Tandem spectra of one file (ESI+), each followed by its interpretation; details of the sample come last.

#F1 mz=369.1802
strong (>30%): 160.0756 [C10H10NO+] 337.1541 [C20H21N2O3+ (loss of CH4O)] 369.1808 [C21H25N2O4+ (precursor)]
medium (5-30%): 161.0791 201.1022 [C12H13N2O+] 213.1021 [C13H13N2O+] 338.1571
weak (<5%): 108.0812 [C7H10N+] 132.0808 [C9H10N+] 158.0601 [C10H8NO+] 178.0869 [C10H12NO2+] 239.1188 [C15H15N2O+] 265.0976 [C16H13N2O2+] 267.1482 [C17H19N2O+] 293.1284 [C18H17N2O2+ (loss of C3H8O2)] 311.1388 325.1544 [C19H21N2O3+ (loss of C2H4O)] 367.1655
C21H24N2O4, seen as [M+H]+. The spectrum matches Mitraphylline, COC(=O)C1=COC(C)C2CN3CCC4(C(=O)Nc5ccccc54)C3CC12 (MSI level 2). Eluted at 712 s.

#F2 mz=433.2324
strong (>30%): 268.1543 [C14H22NO4+] 433.2332 [C23H33N2O6+ (precursor)]
medium (5-30%): 98.0602 [C5H8NO+] 152.1068 [C9H14NO+] 190.0860 [C11H12NO2+] 269.1576 310.1644 [C16H24NO5+] 397.2122 [C23H29N2O4+ (loss of 2 H2O)] 415.2226 [C23H31N2O5+ (loss of H2O)] 416.2268
weak (<5%): 70.0656 [C4H8N+] 110.0961 [C7H12N+] 124.0756 [C7H10NO+] 129.0544 [C6H9O3+] 162.0912 [C10H12NO+] 236.1273 [C13H18NO3+] 240.1590 [C13H22NO3+] 398.2152
Likely formula C23H32N2O6 ([M+H]+, ion C23H33N2O6+). (p = 1.00). Eluted at 712 s.
Candidates for C23H32N2O6 [M+H]+, with the chance of each: CCC1CN2CCC3(O)c4c(cccc4OC)NC3(O)C2CC1C(=COC)C(=O)OC (18%); something else (82%)

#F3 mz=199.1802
strong (>30%): 74.0968 [C4H12N+] 100.0758 [C5H10NO+ (loss of C6H13N)] 199.1804 [C11H23N2O+ (precursor)]
medium (5-30%): 72.0448 [C3H6NO+] 83.0858 [C6H11+] 114.0551
weak (<5%): 75.1001 117.1024
Likely formula C11H22N2O ([M+H]+, ion C11H23N2O+). Likely class: Organic carbonic acids and derivatives. (p = 0.95). Eluted at 713 s.
Candidates for C11H22N2O [M+H]+, with the chance of each: 3-cyclohexyl-1,1-diethylurea, CCN(CC)C(=O)NC1CCCCC1 (20%); something else (80%)

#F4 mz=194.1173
strong (>30%): 135.0440 [C8H7O2+ (loss of C3H9N)] 194.1175 [C11H16NO2+ (precursor)]
medium (5-30%): 58.0656 [C3H8N+] 71.9523 89.0599
weak (<5%): 91.0542 [C7H7+] 107.0492 [C7H7O+ (loss of C4H9NO)] 107.0703 107.9599 109.9588 119.0491 [C8H7O+ (loss of C3H9NO)] 123.0440 [C7H7O2+ (loss of C4H9N)] 128.0192 130.0168 130.9889 133.0858 136.0475 165.0546
The ion is C11H16NO2+. (p = 1.00). Eluted at 714 s.
Candidates for C11H16NO2 [M]+, with the chance of each: (4-carboxyphenyl)methyl-trimethylazanium, C[N+](C)(C)Cc1ccc(C(=O)O)cc1 (15%); something else (85%)

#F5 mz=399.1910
strong (>30%): 399.1909 [C22H27N2O5+ (precursor)]
medium (5-30%): 164.1067 [C10H14NO+] 174.0913 [C11H12NO+] 176.0710 [C10H10NO2+] 229.0974 [C13H13N2O2+] 311.1752 [C19H23N2O2+ (loss of C3H4O3)] 339.1700 [C20H23N2O3+ (loss of C2H4O2)] 340.1729 397.2164
weak (<5%): 136.0757 [C8H10NO+] 188.0702 [C11H10NO2+] 224.1291 [C12H18NO3+] 227.1176 [C14H15N2O+] 281.1320 281.1649 [C18H21N2O+] 381.1799 [C22H25N2O4+ (loss of H2O)] 383.1984 397.1733
Likely formula C22H26N2O5 ([M+H]+, ion C22H27N2O5+). (p = 0.95). Eluted at 714 s.
Candidates for C22H26N2O5 [M+H]+, with the chance of each: CCC1CC2CC3(C(=O)OC)C4=Nc5ccc(OC)cc5C4(O)CCN(C2=O)C13 (in silico) (19%); CCC1CC2CN(C=O)C1C(C(=O)OC)(c1[nH]c3ccc(OC)cc3c1C=O)C2 (4%); something else (77%)

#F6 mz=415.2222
strong (>30%): 190.0862 [C11H12NO2+] 415.2227 [C23H31N2O5+ (precursor)]
medium (5-30%): 110.0966 [C7H12N+] 175.0627 [C10H9NO2+•] 191.0896 226.1436 [C12H20NO3+] 227.1178 [C14H15N2O+] 238.1440 [C13H20NO3+] 281.1646 [C18H21N2O+] 397.2121 [C23H29N2O4+ (loss of H2O)] 398.2146
weak (<5%): 162.0916 [C10H12NO+] 168.1023 [C9H14NO2+] 174.0913 [C11H12NO+] 198.0914 228.1213 240.1592 [C13H22NO3+] 381.1818 [C22H25N2O4+ (loss of CH6O)]
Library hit: 7-Hydroxymitragynine; C23H30N2O5; [M+H]+; CCC1CN2CCC3(O)C(=Nc4cccc(OC)c43)C2CC1C(=COC)C(=O)OC. Possibly an in-source product of F2. Eluted at 715 s.

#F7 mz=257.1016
strong (>30%): 119.0492 [C8H7O+] 137.0596 [C8H9O2+] 147.0439 [C9H7O2+] 165.0545 [C9H9O3+ (loss of C3H8O3)] 179.0701 [C10H11O3+ (loss of C2H6O3)] 193.0494 [C10H9O4+ (loss of C2H8O2)] 207.0651 [C11H11O4+ (loss of CH6O2)] 225.0756 [C11H13O5+ (loss of CH4O)]
medium (5-30%): 91.0544 [C7H7+] 121.0648 [C8H9O+] 123.0440 [C7H7O2+] 151.0389 [C8H7O3+] 151.0753 [C9H11O2+] 166.0579 180.0735 208.0684 226.0791 257.1019 [C12H17O6+ (precursor)]
The ion is C12H17O6+. (p = 1.00). Eluted at 715 s.

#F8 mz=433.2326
strong (>30%): 268.1543 [C14H22NO4+] 433.2334 [C23H33N2O6+ (precursor)]
medium (5-30%): 98.0603 [C5H8NO+] 152.1068 [C9H14NO+] 190.0862 [C11H12NO2+] 269.1576 310.1649 [C16H24NO5+] 397.2119 [C23H29N2O4+ (loss of 2 H2O)] 415.2230 [C23H31N2O5+ (loss of H2O)] 416.2262
weak (<5%): 70.0655 [C4H8N+] 110.0964 [C7H12N+] 129.0545 [C6H9O3+] 178.0864 [C10H12NO2+] 226.1430 [C12H20NO3+] 236.1286 [C13H18NO3+] 240.1595 [C13H22NO3+] 398.2151
Likely formula C23H32N2O6 ([M+H]+, ion C23H33N2O6+). (p = 1.00). Eluted at 716 s.
Candidates for C23H32N2O6 [M+H]+, with the chance of each: CCC1CN2CCC3(O)c4c(cccc4OC)NC3(O)C2CC1C(=COC)C(=O)OC (18%); something else (82%)

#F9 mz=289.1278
strong (>30%): 119.0492 [C8H7O+] 147.0441 [C9H7O2+] 165.0546 179.0701 [C10H11O3+] 193.0493 [C10H9O4+ (loss of C3H12O3)] 207.0651 [C11H11O4+ (loss of C2H10O3)] 225.0757 [C11H13O5+ (loss of C2H8O2)] 250.1047 257.1018 [C12H17O6+ (loss of CH4O)]
medium (5-30%): 90.9768 91.0545 [C7H7+] 121.0649 [C8H9O+] 123.0440 [C7H7O2+] 137.0597 [C8H9O2+] 151.0394 [C8H7O3+] 180.0735 226.0793 239.0903 [C12H15O5+ (loss of CH6O2)]
Likely formula C13H20O7 ([M+H]+, ion C13H21O7+). (p = 0.99). Eluted at 716 s.

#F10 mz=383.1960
strong (>30%): 160.0757 [C10H10NO+] 238.1438 [C13H20NO3+] 383.1980 [C22H27N2O4+ (precursor)]
medium (5-30%): 108.0809 [C7H10N+] 110.0965 [C7H12N+] 120.0443 [C7H6NO+] 129.0549 [C6H9O3+] 166.0862 [C9H12NO2+] 174.0914 [C11H12NO+] 186.0910 [C12H12NO+] 224.1281 [C12H18NO3+] 226.1437 [C12H20NO3+] 239.1177 [C15H15N2O+] 241.1341 [C15H17N2O+] 267.1494 [C17H19N2O+] 351.1337 351.1715 [C21H23N2O3+ (loss of CH4O)]
weak (<5%): 172.0761 [C11H10NO+]
The ion is C22H27N2O4+. May be an in-source fragment. (p = 0.99). Eluted at 716 s.

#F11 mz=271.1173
strong (>30%): 119.0492 [C8H7O+] 147.0439 [C9H7O2+] 165.0544 [C9H9O3+] 179.0701 [C10H11O3+ (loss of C3H8O3)] 207.0651 [C11H11O4+ (loss of C2H8O2)] 239.0916 [C12H15O5+ (loss of CH4O)] 271.1176 [C13H19O6+ (precursor)]
medium (5-30%): 91.0544 [C7H7+] 137.0596 [C8H9O2+] 139.0387 [C7H7O3+] 151.0753 [C9H11O2+] 153.0541 [C8H9O3+] 166.0582 175.0392 [C10H7O3+ (loss of C3H12O3)] 180.0736 208.0685
weak (<5%): 240.0945 269.1349
Likely formula C13H18O6 ([M+H]+, ion C13H19O6+). (p = 0.98). Eluted at 717 s.

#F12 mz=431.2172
strong (>30%): 190.0861 [C11H12NO2+] 268.1541 [C14H22NO4+] 397.2119 415.2223
medium (5-30%): 70.0655 [C4H8N+] 98.0602 [C5H8NO+] 110.0965 [C7H12N+] 124.0757 [C7H10NO+] 152.1068 [C9H14NO+] 162.0911 [C10H12NO+] 174.0912 [C11H12NO+] 178.0860 [C10H12NO2+] 226.1434 [C12H20NO3+] 236.1280 [C13H18NO3+] 238.1436 [C13H20NO3+] 240.1593 [C13H22NO3+] 310.1644 [C16H24NO5+] 431.2174 [C23H31N2O6+ (precursor)]
Likely formula C23H30N2O6 ([M+H]+, ion C23H31N2O6+). (p = 0.96). Eluted at 717 s.

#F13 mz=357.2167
strong (>30%): 144.0806 [C10H10N+] 357.2171 [C21H29N2O3+ (precursor)]
medium (5-30%): 110.0965 [C7H12N+] 145.0840 174.0912 [C11H12NO+] 214.1436 [C11H20NO3+] 226.1438 [C12H20NO3+]
weak (<5%): 89.0598 130.0648 158.0964 [C11H12N+] 165.1021 175.0947 215.1468 224.1435 [C16H18N+] 227.1469 236.1426 [C17H18N+] 253.1691 340.1875
Likely formula C21H28N2O3 ([M+H]+, ion C21H29N2O3+). (p = 0.96). Eluted at 717 s.
Candidates for C21H28N2O3 [M+H]+, with the chance of each: CCC1CN2CCc3c([nH]c4ccccc34)C2CC1C(CO)C(=O)OC (50%); something else (50%)

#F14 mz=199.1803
strong (>30%): 74.0967 [C4H12N+] 100.0758 [C5H10NO+ (loss of C6H13N)] 199.1804 [C11H23N2O+ (precursor)]
medium (5-30%): 72.0447 [C3H6NO+] 83.0857 [C6H11+] 114.0550
weak (<5%): 75.1000 101.0791 117.1021
Likely formula C11H22N2O ([M+H]+, ion C11H23N2O+). (p = 0.95). Eluted at 718 s.
Candidates for C11H22N2O [M+H]+, with the chance of each: 3-cyclohexyl-1,1-diethylurea, CCN(CC)C(=O)NC1CCCCC1 (20%); something else (80%)

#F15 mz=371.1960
strong (>30%): 353.1857 [C21H25N2O3+ (loss of H2O)] 354.1924 [C21H26N2O3+•] 371.1970 [C21H27N2O4+ (precursor)]
medium (5-30%): 144.0807 [C10H10N+] 160.0753 [C10H10NO+] 174.0913 [C11H12NO+] 355.1961
weak (<5%): 89.0601 110.0965 124.0866 132.0809 [C9H10N+] 133.0856 175.0959 184.0992 198.1132 [C10H16NO3+] 210.1125 [C11H16NO3+] 311.1388 [C18H19N2O3+ (loss of C3H8O)] 369.1826
Likely formula C21H26N2O4 ([M+H]+, ion C21H27N2O4+). Likely class: Yohimbine alkaloids. (p = 0.94). Eluted at 718 s.
Candidates for C21H26N2O4 [M+H]+, with the chance of each: COC(=O)C1C(O)CCC2CN3CCC4(O)C(=Nc5ccccc54)C3CC21 (13%); COC(=O)C1C(O)CCC2CN3CCc4c(n(O)c5ccccc45)C3CC21 (9%); Yohimbine beta-N-oxide, COC(=O)C1C(O)CCC2C[N+]3([O-])CCc4c([nH]c5ccccc45)C3CC21 (4%); something else (74%)

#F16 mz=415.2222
strong (>30%): 190.0862 [C11H12NO2+] 397.2122 [C23H29N2O4+ (loss of H2O)] 415.2230 [C23H31N2O5+ (precursor)]
medium (5-30%): 110.0965 [C7H12N+] 175.0624 [C10H9NO2+•] 191.0892 226.1434 [C12H20NO3+] 227.1178 [C14H15N2O+] 238.1435 [C13H20NO3+] 240.1589 [C13H22NO3+] 281.1655 [C18H21N2O+] 398.2156
weak (<5%): 98.0966 [C6H12N+] 162.0912 [C10H12NO+] 174.0916 [C11H12NO+] 228.1214 381.1808 [C22H25N2O4+ (loss of CH6O)] 383.1946
[M+H]+, C23H30N2O5, C1CN2CC(CC)C(C(=COC)C(=O)OC)CC2C2=Nc3cccc(OC)c3C12O, 7-Hydroxymitragynine [level 2] Possibly an in-source product of F12. Eluted at 718 s.

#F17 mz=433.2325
strong (>30%): 268.1542 [C14H22NO4+] 433.2334 [C23H33N2O6+ (precursor)]
medium (5-30%): 98.0602 [C5H8NO+] 152.1068 [C9H14NO+] 190.0861 [C11H12NO2+] 269.1573 310.1649 [C16H24NO5+] 397.2122 [C23H29N2O4+ (loss of 2 H2O)] 415.2230 [C23H31N2O5+ (loss of H2O)] 416.2256
weak (<5%): 70.0655 [C4H8N+] 110.0965 [C7H12N+] 162.0914 [C10H12NO+] 174.0913 [C11H12NO+] 178.0866 [C10H12NO2+] 236.1285 [C13H18NO3+] 238.1436 [C13H20NO3+] 240.1599 [C13H22NO3+]
Likely formula C23H32N2O6 ([M+H]+, ion C23H33N2O6+). Likely class: Indoles and derivatives. (p = 1.00). Eluted at 719 s.
Candidates for C23H32N2O6 [M+H]+, with the chance of each: CCC1CN2CCC3(O)c4c(cccc4OC)NC3(O)C2CC1C(=COC)C(=O)OC (18%); something else (82%)

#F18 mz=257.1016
strong (>30%): 91.0545 [C7H7+] 119.0493 [C8H7O+] 137.0596 [C8H9O2+] 147.0441 [C9H7O2+] 165.0545 [C9H9O3+ (loss of C3H8O3)] 179.0701 [C10H11O3+ (loss of C2H6O3)] 193.0495 [C10H9O4+ (loss of C2H8O2)] 207.0651 [C11H11O4+ (loss of CH6O2)] 225.0755 [C11H13O5+ (loss of CH4O)]
medium (5-30%): 121.0649 [C8H9O+] 123.0439 [C7H7O2+] 151.0391 [C8H7O3+] 151.0756 [C9H11O2+] 175.0388 [C10H7O3+ (loss of C2H10O3)] 180.0735 208.0679 226.0796 257.1019 [C12H17O6+ (precursor)]
The ion is C12H17O6+. (p = 1.00). Eluted at 720 s.

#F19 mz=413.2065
strong (>30%): 190.0861 [C11H12NO2+] 413.2080 [C23H29N2O5+ (precursor)]
medium (5-30%): 110.0964 [C7H12N+] 150.0548 [C8H8NO2+] 166.0862 [C9H12NO2+] 175.0625 [C10H9NO2+•] 226.1435 [C12H20NO3+] 227.1175 [C14H15N2O+] 238.1434 [C13H20NO3+] 269.1283 [C16H17N2O2+] 281.1646 [C18H21N2O+] 295.1436 [C18H19N2O2+] 297.1594 [C18H21N2O2+] 381.1806 [C22H25N2O4+ (loss of CH4O)] 382.1844 397.2120
weak (<5%): 240.1591 [C13H22NO3+] 243.1125 [C14H15N2O2+]
Likely formula C23H28N2O5 ([M+H]+, ion C23H29N2O5+). (p = 0.92). Eluted at 720 s.

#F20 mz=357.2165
strong (>30%): 144.0806 [C10H10N+] 357.2169 [C21H29N2O3+ (precursor)]
medium (5-30%): 110.0965 145.0841 214.1436 [C11H20NO3+] 226.1436 [C12H20NO3+]
weak (<5%): 89.0599 122.0964 130.0650 [C9H8N+] 158.0960 [C11H12N+] 174.0912 215.1465 224.1432 227.1466 236.1429 [C17H18N+] 253.1693 325.1891 340.1878
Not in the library, but it fragments like Yohimbine (COC(=O)C1C(O)CCC2CN3CCc4c([nH]c5ccccc45)C3CC21) offset by +2.0157 = +H2. That gives C21H28N2O3 ([M+H]+). Treat the relationship as a lead only. Eluted at 721 s.

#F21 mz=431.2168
strong (>30%): 190.0861 [C11H12NO2+] 268.1541 [C14H22NO4+] 397.2120 415.2224
medium (5-30%): 70.0655 [C4H8N+] 98.0602 [C5H8NO+] 110.0965 [C7H12N+] 152.1068 [C9H14NO+] 162.0911 [C10H12NO+] 174.0913 [C11H12NO+] 178.0861 [C10H12NO2+] 226.1436 [C12H20NO3+] 236.1281 [C13H18NO3+] 238.1435 [C13H20NO3+] 240.1590 [C13H22NO3+] 310.1646 [C16H24NO5+] 383.1963 [C22H27N2O4+ (loss of CH4O2)] 431.2177 [C23H31N2O6+ (precursor)]
Likely formula C23H30N2O6 ([M+H]+, ion C23H31N2O6+). (p = 0.96). Eluted at 721 s.

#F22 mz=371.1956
strong (>30%): 353.1856 [C21H25N2O3+ (loss of H2O)] 354.1929 [C21H26N2O3+•] 371.1971 [C21H27N2O4+ (precursor)]
medium (5-30%): 144.0808 [C10H10N+] 160.0753 [C10H10NO+] 174.0917 [C11H12NO+] 184.0999 [C12H12N2+•] 210.1131 [C11H16NO3+] 355.1981 369.1834
weak (<5%): 89.0601 124.0872 133.0851 137.0966 [C9H13O+] 145.0838 190.0871 [C11H12NO2+] 200.1295 [C10H18NO3+] 297.1597 [C18H21N2O2+ (loss of C3H6O2)]
Likely formula C21H26N2O4 ([M+H]+, ion C21H27N2O4+). (p = 0.92). Eluted at 722 s.
Candidates for C21H26N2O4 [M+H]+, with the chance of each: COC(=O)C1C(O)CCC2CN3CCC4(O)C(=Nc5ccccc54)C3CC21 (13%); COC(=O)C1C(O)CCC2CN3CCc4c(n(O)c5ccccc45)C3CC21 (9%); Yohimbine beta-N-oxide, COC(=O)C1C(O)CCC2C[N+]3([O-])CCc4c([nH]c5ccccc45)C3CC21 (4%); something else (74%)

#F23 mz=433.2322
strong (>30%): 268.1541 [C14H22NO4+] 433.2332 [C23H33N2O6+ (precursor)]
medium (5-30%): 70.0654 [C4H8N+] 98.0601 [C5H8NO+] 152.1070 [C9H14NO+] 190.0862 [C11H12NO2+] 269.1573 310.1645 [C16H24NO5+] 397.2122 [C23H29N2O4+ (loss of 2 H2O)] 415.2227 [C23H31N2O5+ (loss of H2O)] 416.2237
weak (<5%): 110.0965 [C7H12N+] 162.0916 [C10H12NO+] 174.0912 [C11H12NO+] 236.1277 [C13H18NO3+] 240.1599 [C13H22NO3+] 383.1955 [C22H27N2O4+ (loss of CH6O2)] 398.2148
Likely formula C23H32N2O6 ([M+H]+, ion C23H33N2O6+). Likely class: Indoles and derivatives. (p = 1.00). Eluted at 723 s.
Candidates for C23H32N2O6 [M+H]+, with the chance of each: CCC1CN2CCC3(O)c4c(cccc4OC)NC3(O)C2CC1C(=COC)C(=O)OC (18%); something else (82%)

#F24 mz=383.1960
strong (>30%): 383.1971 [C22H27N2O4+ (precursor)]
medium (5-30%): 110.0964 [C7H12N+] 120.0447 [C7H6NO+] 158.0602 [C10H8NO+] 160.0754 [C10H10NO+] 166.0861 [C9H12NO2+] 174.0914 [C11H12NO+] 213.1022 [C13H13N2O+] 226.1433 [C12H20NO3+] 238.1436 [C13H20NO3+] 239.1178 [C15H15N2O+] 241.1331 [C15H17N2O+] 267.1495 [C17H19N2O+] 351.1706 [C21H23N2O3+ (loss of CH4O)]
weak (<5%): 108.0809 [C7H10N+] 172.0757 [C11H10NO+] 186.0909 [C12H12NO+] 381.1834
The ion is C22H27N2O4+. (p = 1.00). Eluted at 724 s.

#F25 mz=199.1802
strong (>30%): 74.0968 [C4H12N+] 100.0758 [C5H10NO+ (loss of C6H13N)] 199.1804 [C11H23N2O+ (precursor)]
medium (5-30%): 72.0447 [C3H6NO+] 114.0550
weak (<5%): 75.1001 83.0858 [C6H11+] 101.0792 117.1022
Likely formula C11H22N2O ([M+H]+, ion C11H23N2O+). (p = 0.95). Eluted at 724 s.
Candidates for C11H22N2O [M+H]+, with the chance of each: 3-cyclohexyl-1,1-diethylurea, CCN(CC)C(=O)NC1CCCCC1 (20%); something else (80%)

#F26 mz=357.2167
strong (>30%): 144.0807 [C10H10N+] 357.2169 [C21H29N2O3+ (precursor)]
medium (5-30%): 110.0965 [C7H12N+] 214.1436 [C11H20NO3+] 226.1432 [C12H20NO3+]
weak (<5%): 89.0598 111.0999 130.0647 145.0840 158.0966 [C11H12N+] 174.0914 [C11H12NO+] 212.1287 215.0816 215.1474 224.1431 236.1434 [C17H18N+] 253.1693 [C17H21N2+] 340.1896 [C21H26NO3+ (loss of NH3)]
Likely formula C21H28N2O3 ([M+H]+, ion C21H29N2O3+). (p = 0.97). Eluted at 724 s.
Candidates for C21H28N2O3 [M+H]+, with the chance of each: CCC1CN2CCc3c([nH]c4ccccc34)C2CC1C(CO)C(=O)OC (50%); something else (50%)

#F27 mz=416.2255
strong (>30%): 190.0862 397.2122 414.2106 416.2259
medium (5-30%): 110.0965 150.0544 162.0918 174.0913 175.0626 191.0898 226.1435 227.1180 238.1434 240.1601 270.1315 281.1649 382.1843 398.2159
Unassigned. Eluted at 725 s.

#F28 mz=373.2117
strong (>30%): 174.0912 [C11H12NO+] 373.2119 [C21H29N2O4+ (precursor)]
medium (5-30%): 144.0807 [C10H10N+] 159.0678 175.0950 200.1281 [C10H18NO3+] 212.1279 [C11H18NO3+] 371.1967
weak (<5%): 110.0966 [C7H12N+] 122.0965 140.1071 160.0746 188.1077 201.1319 213.1311 355.1968
Likely formula C21H28N2O4 ([M+H]+, ion C21H29N2O4+). (p = 0.95). Eluted at 726 s.
Candidates for C21H28N2O4 [M+H]+, with the chance of each: CCC1CN2CCc3c([nH]c4cccc(OC)c34)C2CC1C(O)C(=O)OC (in silico) (11%); something else (89%)

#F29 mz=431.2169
strong (>30%): 190.0861 [C11H12NO2+] 268.1541 [C14H22NO4+] 397.2119 415.2222
medium (5-30%): 70.0654 [C4H8N+] 98.0601 [C5H8NO+] 110.0964 [C7H12N+] 152.1068 [C9H14NO+] 162.0911 [C10H12NO+] 174.0913 [C11H12NO+] 178.0860 [C10H12NO2+] 226.1434 [C12H20NO3+] 236.1279 [C13H18NO3+] 238.1435 [C13H20NO3+] 240.1589 [C13H22NO3+] 310.1644 [C16H24NO5+] 383.1963 [C22H27N2O4+ (loss of CH4O2)] 431.2179 [C23H31N2O6+ (precursor)]
Likely formula C23H30N2O6 ([M+H]+, ion C23H31N2O6+). (p = 0.96). Eluted at 726 s.

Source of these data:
Organism: Mitragyna speciosa
Acquired on: Q Exactive Plus
Material: leaf
Strain: red vein
Method: positive mode, Q Exactive Plus
Project: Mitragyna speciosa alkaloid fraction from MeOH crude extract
Tags: Natural Product
Repository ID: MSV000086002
